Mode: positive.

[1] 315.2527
strong (>30%): 69.0699 [C5H9+] 81.0698 [C6H9+] 121.1012 [C9H13+] 139.1117 [C9H15O+] 203.1277 [C10H19O4+] 259.1898 [C14H27O4+ (C4H8 lost)]
medium (5-30%): 55.0544 [C4H7+] 57.0700 [C4H9+] 67.0542 [C5H7+] 79.0541 [C6H7+] 83.0491 [C5H7O+] 83.0855 [C6H11+] 93.0698 [C7H9+] 95.0855 [C7H11+] 97.0646 [C6H9O+] 97.1011 [C7H13+] 107.0853 [C8H11+] 109.1014 [C8H13+] 111.1168 [C8H15+] 119.0854 [C9H11+] 149.0959 [C10H13O+] 157.1224 [C9H17O2+] 167.1063 [C10H15O2+] 185.1169 [C10H17O3+]
weak (<5%): 57.0335 [C3H5O+] 59.0494 [C3H7O+] 91.0540 [C7H7+] 101.0593 [C5H9O2+] 105.0698 [C8H9+] 131.0853 [C10H11+] 246.2288 253.0148
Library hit: Dibutyl sebacate; C18H34O4; [M+H]+; CCCCOC(=O)CCCCCCCCC(=O)OCCCC. A positional isomer or stereoisomer could give the same spectrum. (Fatty Acyls). Retention 7.2 min.

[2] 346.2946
strong (>30%): 67.0542 [C5H7+] 81.0698 [C6H9+] 95.0855 [C7H11+] 109.1013 [C8H13+] 279.2321 [C18H31O2+ (CH9NO2 lost)]
medium (5-30%): 55.0545 [C4H7+] 69.0699 [C5H9+] 71.0490 [C4H7O+] 79.0542 [C6H7+] 83.0853 [C6H11+] 85.0647 [C5H9O+] 91.0647 93.0700 [C7H9+] 97.0645 [C6H9O+] 97.1009 [C7H13+] 99.0803 [C6H11O+] 105.0698 [C8H9+] 107.0856 [C8H11+] 119.0853 [C9H11+] 121.1010 [C9H13+] 123.1170 [C9H15+] 125.0958 [C8H13O+] 131.0855 [C10H11+] 133.1011 [C10H13+] 135.1166 [C10H15+] 137.1323 [C10H17+] 147.1167 [C11H15+] 161.1323 [C12H17+] 165.1273 [C11H17O+] 173.1178 [C9H17O3+] 187.1328 [C10H19O3+] 243.2100 [C18H27+] 251.1986 261.2213 [C18H29O+ (CH11NO3 lost)] 297.2418 [C18H33O3+ (CH7NO lost)] 311.2581 [C19H35O3+ (H2O + NH3 lost)]
Ion C19H40NO4+, likely [M+NH4]+ of C19H36O4; structure open. Retention 7.2 min.

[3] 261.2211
strong (>30%): 67.0543 [C5H7+] 93.0698 [C7H9+] 261.2210 [precursor]
medium (5-30%): 55.0545 [C4H7+] 69.0699 [C5H9+] 79.0542 [C6H7+] 81.0698 [C6H9+] 95.0855 [C7H11+] 105.0699 [C8H9+] 107.0854 [C8H11+] 109.1014 [C8H13+] 119.0856 [C9H11+] 121.1012 [C9H13+] 131.0853 [C10H11+] 133.1014 [C10H13+] 135.1166 [C10H15+] 145.1011 [C11H13+] 147.1166 [C11H15+] 149.1323 [C11H17+] 159.1166 [C12H15+] 161.1324 [C12H17+] 163.1478 [C12H19+ (C6H10O lost)] 187.1481 [C14H19+ (C4H10O lost)] 243.2109 [C18H27+ (H2O lost)]
weak (<5%): 57.0700 [C4H9+] 71.0490 [C4H7O+] 83.0854 [C6H11+] 85.0648 [C5H9O+] 91.0649 95.0490 [C6H7O+] 97.0646 [C6H9O+] 117.0699 [C9H9+] 123.0803 [C8H11O+] 123.1165 [C9H15+] 173.1327 [C13H17+ (C5H12O lost)] 175.1478 [C13H19+ (C5H10O lost)]
The ion is C18H29O+. Retention 7.2 min.

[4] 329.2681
strong (>30%): 67.0542 [C5H7+] 81.0698 [C6H9+] 95.0854 [C7H11+] 109.1011 [C8H13+] 279.2315 [C18H31O2+ (CH6O2 lost)]
medium (5-30%): 55.0544 [C4H7+] 69.0698 [C5H9+] 71.0490 [C4H7O+] 79.0541 [C6H7+] 83.0854 [C6H11+] 85.0647 [C5H9O+] 91.0637 93.0698 [C7H9+] 97.0645 [C6H9O+] 97.1010 [C7H13+] 105.0698 [C8H9+] 107.0855 [C8H11+] 119.0854 [C9H11+] 121.1010 [C9H13+] 123.1167 [C9H15+] 131.0854 [C10H11+] 133.1009 [C10H13+] 135.1166 [C10H15+] 137.1325 [C10H17+] 145.1013 [C11H13+] 147.1165 [C11H15+] 149.1321 [C11H17+] 161.1325 [C12H17+] 165.1271 [C11H17O+] 179.1424 [C12H19O+] 187.1480 243.2101 [C18H27+ (CH10O4 lost)] 261.2212 [C18H29O+ (CH8O3 lost)] 297.2418 [C18H33O3+ (CH4O lost)] 311.2557 329.2677 [precursor]
The ion is C19H37O4+. Retention 7.2 min.

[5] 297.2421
strong (>30%): 67.0543 [C5H7+] 69.0698 [C5H9+] 81.0698 [C6H9+] 95.0854 [C7H11+] 109.1011 [C8H13+] 279.2315 [C18H31O2+ (H2O lost)] 297.2423 [precursor]
medium (5-30%): 55.0544 [C4H7+] 57.0337 [C3H5O+] 71.0491 [C4H7O+] 79.0542 [C6H7+] 83.0490 [C5H7O+] 83.0854 [C6H11+] 85.0646 [C5H9O+] 91.0619 93.0699 [C7H9+] 97.0648 [C6H9O+] 97.1011 [C7H13+] 105.0697 [C8H9+] 107.0854 [C8H11+] 119.0852 [C9H11+] 121.1013 [C9H13+] 123.1167 [C9H15+] 131.0853 [C10H11+] 133.1013 [C10H13+] 135.1169 [C10H15+] 137.1322 [C10H17+] 147.1168 [C11H15+] 161.1324 [C12H17+] 173.1326 243.2097 [C18H27+ (3 H2O lost)] 261.2206 [C18H29O+ (2 H2O lost)]
weak (<5%): 57.0700 [C4H9+] 84.0804 149.1322 [C11H17+] 209.1538 [C13H21O2+ (C5H12O lost)]
The ion is C18H33O3+. Retention 7.2 min.

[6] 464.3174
strong (>30%): 75.0263 [C3H7S+] 446.3077 [C27H44NO2S+ (H2O lost)] 464.3182 [precursor]
medium (5-30%): 67.0542 [C5H7+] 79.0541 81.0698 [C6H9+] 86.0963 91.0541 [C7H7+] 91.0651 92.0527 [C3H10NS+] 93.0697 [C7H9+] 95.0855 [C7H11+] 105.0697 [C8H9+] 107.0853 [C8H11+] 109.1014 [C8H13+] 117.0703 119.0857 [C9H11+] 121.1013 [C9H13+] 131.0858 [C10H11+] 133.1011 [C10H13+] 145.1013 [C11H13+] 147.1168 [C11H15+] 149.0964 157.1019 [C12H13+] 159.1170 [C12H15+] 199.1479 [C15H19+] 211.1485 [C16H19+] 255.2092 309.2577 319.2414 [C24H31+] 337.2518 [C24H33O+] 428.2978 [C27H42NOS+ (2 H2O lost)]
weak (<5%): 55.0546 212.0036 247.1683
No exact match. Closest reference: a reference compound, CSCCNC1CCC2(C)C(C1)CC(O)C1C2CC(O)C2(C)C(C(C)CCC(=O)O)CCC12 ([M+H]+ 482.3299), shifted by -18.0106 (-H2O). Ion formula C27H46NO3S+. The formula is firmer than the structure. Retention 7.2 min.

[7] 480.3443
strong (>30%): 104.1069 [C5H14NO+]
medium (5-30%): 60.0809 [C3H10N+] 86.0963 [C5H12N+] 124.9997 [C2H6O4P+] 184.0732 [C5H15NO4P+] 480.3442 [precursor]
weak (<5%): 71.0729 98.9840
The ion is C24H51NO6P+. Class: Glycerophospholipids. Retention 7.2 min.

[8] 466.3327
strong (>30%): 75.0262 [C3H7S+] 430.3134 [C27H44NOS+ (2 H2O lost)]
medium (5-30%): 55.0544 [C4H7+] 67.0543 [C5H7+] 79.0541 [C6H7+] 81.0697 [C6H9+] 92.0528 [C3H10NS+] 93.0699 [C7H9+] 95.0853 [C7H11+] 104.1069 [C5H14NO+] 105.0698 [C8H9+] 107.0855 [C8H11+] 109.1011 [C8H13+] 119.0856 [C9H11+] 121.0646 [C8H9O+] 121.1013 [C9H13+] 131.0856 [C10H11+] 133.1010 [C10H13+] 145.1011 [C11H13+] 147.1170 [C11H15+] 159.1172 [C12H15+] 161.1320 [C12H17+] 174.0946 [C8H16NOS+] 215.1786 [C16H23+] 321.2567 [C24H33+] 339.2674 [C24H35O+] 395.2933 413.3033 448.3223 [C27H46NO2S+ (H2O lost)]
weak (<5%): 135.1162 [C10H15+] 149.1319 [C11H17+] 173.1323 175.1488 201.1639 [C15H21+] 213.1630 229.1579 [C16H21O+]
Ion C27H48NO3S+, likely [M+H]+ of C27H47NO3S; structure open. Class: Steroids and steroid derivatives. Retention 7.2 min.
Ranked candidates for C27H47NO3S [M+H]+: CSCCNC(=O)CCC(C)C1CCC2C3CCC4CC(O)CCC4(C)C3CC(O)C12C: 16%; CSCCNC(=O)CCC(C)C1CCC2C3C(O)CC4CC(O)CCC4(C)C3CCC12C: 11%; CSCCNC(=O)CCC(C)C1CCC2C3CC(O)C4CC(O)CCC4(C)C3CCC12C (in silico): 3%; other: 70%

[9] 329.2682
strong (>30%): 67.0542 [C5H7+] 69.0698 [C5H9+] 81.0698 [C6H9+] 93.0699 [C7H9+] 95.0855 [C7H11+] 109.1012 [C8H13+] 261.2210 [C18H29O+ (CH8O3 lost)] 279.2314 [C18H31O2+ (CH6O2 lost)]
medium (5-30%): 55.0545 [C4H7+] 71.0491 [C4H7O+] 79.0541 [C6H7+] 83.0855 [C6H11+] 85.0648 [C5H9O+] 91.0647 97.0648 [C6H9O+] 97.1010 [C7H13+] 105.0698 [C8H9+] 107.0854 [C8H11+] 119.0854 [C9H11+] 121.1012 [C9H13+] 123.1167 [C9H15+] 131.0853 [C10H11+] 133.1011 [C10H13+] 135.1168 [C10H15+] 137.1324 [C10H17+] 145.1009 [C11H13+] 147.1167 [C11H15+] 149.1323 [C11H17+] 161.1325 [C12H17+] 165.1273 [C11H17O+] 173.1326 [C13H17+] 179.1425 [C12H19O+] 243.2111 [C18H27+ (CH10O4 lost)] 297.2422 [C18H33O3+ (CH4O lost)] 311.2577 [C19H35O3+ (H2O lost)]
weak (<5%): 57.0700 [C4H9+]
The ion is C19H37O4+. Retention 7.2 min.

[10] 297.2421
strong (>30%): 67.0542 [C5H7+] 69.0699 [C5H9+] 81.0698 [C6H9+] 93.0698 [C7H9+] 95.0854 [C7H11+] 109.1011 [C8H13+] 279.2314 [C18H31O2+ (H2O lost)] 297.2422 [precursor]
medium (5-30%): 55.0544 [C4H7+] 57.0701 [C4H9+] 71.0491 [C4H7O+] 71.0854 [C5H11+] 79.0541 [C6H7+] 83.0854 [C6H11+] 84.0807 85.0647 [C5H9O+] 97.0648 [C6H9O+] 97.1013 [C7H13+] 105.0698 [C8H9+] 107.0855 [C8H11+] 119.0855 [C9H11+] 121.1011 [C9H13+] 123.1167 [C9H15+] 126.0541 130.0862 133.1008 [C10H13+] 135.1166 [C10H15+] 137.1324 [C10H17+] 145.1009 [C11H13+] 147.1166 [C11H15+] 149.1324 [C11H17+] 159.1169 [C12H15+] 165.1274 243.2095 261.2212 [C18H29O+ (2 H2O lost)]
weak (<5%): 131.0851 [C10H11+]
Lipid FA 18:2;O (C18H32O3, [M+H]+), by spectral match. Class: fatty acid. Possibly an in-source product of scan 9. Retention 7.2 min.

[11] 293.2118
strong (>30%): 67.0542 [C5H7+] 81.0698 [C6H9+] 95.0854 [C7H11+] 109.1011 [C8H13+]
medium (5-30%): 55.0544 [C4H7+] 69.0699 [C5H9+] 79.0541 [C6H7+] 83.0853 [C6H11+] 93.0698 [C7H9+] 97.1012 [C7H13+] 105.0697 [C8H9+] 107.0854 [C8H11+] 119.0856 [C9H11+] 121.1012 [C9H13+] 123.1168 [C9H15+] 131.0857 [C10H11+] 133.1011 [C10H13+] 135.1169 [C10H15+] 137.1324 [C10H17+] 147.1167 [C11H15+] 161.1324 [C12H17+] 165.1273 [C11H17O+] 179.1432 [C12H19O+] 243.2104 261.2208
weak (<5%): 83.0490 97.0647 125.0961 149.0962 149.1323 151.1118 151.1479 159.1166 163.1480 275.2005 [C18H27O2+ (H2O lost)] 293.2115 [precursor]
The ion is C18H29O3+. Class: Fatty Acyls. Retention 7.2 min.

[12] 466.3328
strong (>30%): 75.0262 [C3H7S+] 430.3132 [C27H44NOS+ (2 H2O lost)]
medium (5-30%): 67.0543 [C5H7+] 81.0697 [C6H9+] 92.0527 [C3H10NS+] 93.0698 [C7H9+] 95.0856 [C7H11+] 104.1069 [C5H14NO+] 105.0698 [C8H9+] 107.0856 [C8H11+] 109.1012 [C8H13+] 119.0855 [C9H11+] 121.1011 [C9H13+] 133.1008 [C10H13+] 135.1166 [C10H15+] 145.1008 [C11H13+] 147.1170 [C11H15+] 159.1167 [C12H15+] 161.1323 [C12H17+] 215.1789 [C16H23+] 321.2567 [C24H33+] 339.2666 [C24H35O+] 413.3035 448.3239 [C27H46NO2S+ (H2O lost)]
weak (<5%): 55.0544 [C4H7+] 79.0542 131.0858 149.1326 [C11H17+] 157.1006 174.0948 [C8H16NOS+] 185.1321 [C14H17+] 187.1483 201.1641 [C15H21+] 211.1483 227.1789 395.2942
Ion C27H48NO3S+, likely [M+H]+ of C27H47NO3S; structure open. Class: Steroids and steroid derivatives. Retention 7.2 min.
Ranked candidates for C27H47NO3S [M+H]+: CSCCNC(=O)CCC(C)C1CCC2C3CCC4CC(O)CCC4(C)C3CC(O)C12C: 16%; CSCCNC(=O)CCC(C)C1CCC2C3C(O)CC4CC(O)CCC4(C)C3CCC12C: 11%; CSCCNC(=O)CCC(C)C1CCC2C3CC(O)C4CC(O)CCC4(C)C3CCC12C (in silico): 3%; other: 70%

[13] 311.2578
strong (>30%): 67.0543 [C5H7+] 81.0698 [C6H9+] 95.0854 [C7H11+] 109.1011 [C8H13+]
medium (5-30%): 55.0544 [C4H7+] 69.0698 [C5H9+] 71.0491 [C4H7O+] 79.0542 [C6H7+] 83.0855 [C6H11+] 85.0647 [C5H9O+] 91.0635 93.0699 [C7H9+] 97.0647 [C6H9O+] 97.1012 [C7H13+] 105.0698 [C8H9+] 107.0855 [C8H11+] 111.0804 [C7H11O+] 119.0855 [C9H11+] 121.1011 [C9H13+] 123.1167 [C9H15+] 131.0854 [C10H11+] 133.1011 [C10H13+] 135.1163 [C10H15+] 137.1324 [C10H17+] 145.1011 [C11H13+] 147.1169 [C11H15+] 159.1168 [C12H15+] 161.1319 [C12H17+] 173.1323 179.1428 [C12H19O+] 243.2104 [C18H27+ (CH8O3 lost)] 261.2204 [C18H29O+ (CH6O2 lost)] 279.2310 [C18H31O2+ (CH4O lost)] 311.2596 [precursor]
weak (<5%): 57.0701 [C4H9+] 149.1326 [C11H17+]
The ion is C19H35O3+. Class: Fatty Acyls. Retention 7.2 min.

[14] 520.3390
strong (>30%): 86.0963 [C5H12N+] 184.0732 [C5H15NO4P+]
medium (5-30%): 60.0809 [C3H10N+] 104.1068 [C5H14NO+] 124.9998 [C2H6O4P+]
weak (<5%): 71.0729 98.9841 520.3425 [precursor]
lysophosphatidylcholine; LPC 18:2; C26H50NO7P; [M+H]+. Retention 7.2 min.

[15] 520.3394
strong (>30%): 86.0963 [C5H12N+] 184.0732 [C5H15NO4P+]
medium (5-30%): 60.0809 [C3H10N+] 124.9998 [C2H6O4P+]
weak (<5%): 71.0729 98.9840 104.1068 520.3390 [precursor]
Fragments are those of a lysophosphatidylcholine. Mass fits LPC 18:2, C26H50NO7P, as [M+H]+. Retention 7.2 min.

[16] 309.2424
strong (>30%): 55.0544 [C4H7+] 67.0542 [C5H7+] 69.0699 [C5H9+] 71.0854 [C5H11+] 79.0541 [C6H7+] 81.0697 [C6H9+] 93.0699 [C7H9+] 95.0854 [C7H11+] 99.0803 [C6H11O+] 107.0855 [C8H11+] 121.1011 [C9H13+] 151.1118 [C10H15O+] 277.2157 [C18H29O2+ (CH4O lost)]
medium (5-30%): 81.0334 [C5H5O+] 83.0490 [C5H7O+] 83.0854 [C6H11+] 95.0492 [C6H7O+] 97.0648 [C6H9O+] 97.1013 [C7H13+] 105.0698 [C8H9+] 109.1011 [C8H13+] 119.0855 [C9H11+] 125.0959 [C8H13O+] 133.1013 [C10H13+] 135.1168 [C10H15+] 145.1010 [C11H13+] 147.1164 [C11H15+] 149.1325 [C11H17+] 161.1322 [C12H17+] 163.1116 [C11H15O+] 165.0909 [C10H13O2+] 179.1430 [C12H19O+] 203.1277 259.2056 [C18H27O+ (CH6O2 lost)] 291.1956 309.2401 [precursor]
The ion is C19H33O3+. Class: Fatty Acyls. Retention 7.2 min.

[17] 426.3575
strong (>30%): 85.0283 [C4H5O2+] 426.3571 [precursor]
medium (5-30%): 60.0809 [C3H10N+] 285.2422 [C17H33O3+]
weak (<5%): 55.0544 57.0337 57.0701 [C4H9+] 62.0600 67.0543 69.0699 81.0697 83.0853 95.0854 367.2826
The ion is C25H48NO4+. Class: Fatty Acyls. Retention 7.2 min.

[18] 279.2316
strong (>30%): 67.0543 [C5H7+] 81.0698 [C6H9+] 95.0854 [C7H11+] 109.1011 [C8H13+] 279.2314 [precursor]
medium (5-30%): 55.0544 [C4H7+] 57.0336 [C3H5O+] 57.0700 [C4H9+] 69.0699 [C5H9+] 71.0491 [C4H7O+] 79.0541 [C6H7+] 83.0854 [C6H11+] 85.0645 [C5H9O+] 91.0658 93.0698 [C7H9+] 97.0649 [C6H9O+] 97.1013 [C7H13+] 105.0700 [C8H9+] 107.0856 [C8H11+] 119.0852 [C9H11+] 121.1011 [C9H13+] 123.1169 [C9H15+] 131.0858 [C10H11+] 133.1008 [C10H13+] 135.1166 [C10H15+] 137.1324 [C10H17+] 145.1010 [C11H13+] 147.1168 [C11H15+] 149.1322 [C11H17+] 161.1322 [C12H17+] 243.2100 [C18H27+ (2 H2O lost)] 261.2210 [C18H29O+ (H2O lost)]
weak (<5%): 111.0803 [C7H11O+] 163.1486 [C12H19+] 173.1323 223.1693 [C14H23O2+ (C4H8 lost)]
The ion is C18H31O2+. Class: Fatty Acyls. Retention 7.2 min.

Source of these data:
Organism or sample type: Mus musculus
Acquired on: Q Exactive
Preparation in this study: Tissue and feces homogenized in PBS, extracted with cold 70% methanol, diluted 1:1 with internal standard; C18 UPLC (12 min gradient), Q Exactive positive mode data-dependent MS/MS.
Genotype: Baat knockout
Extract: 70% methanol
Material: feces
Data set: BAAT knockout mouse metabolome
Tags: Mouse, bile acid, BAAT
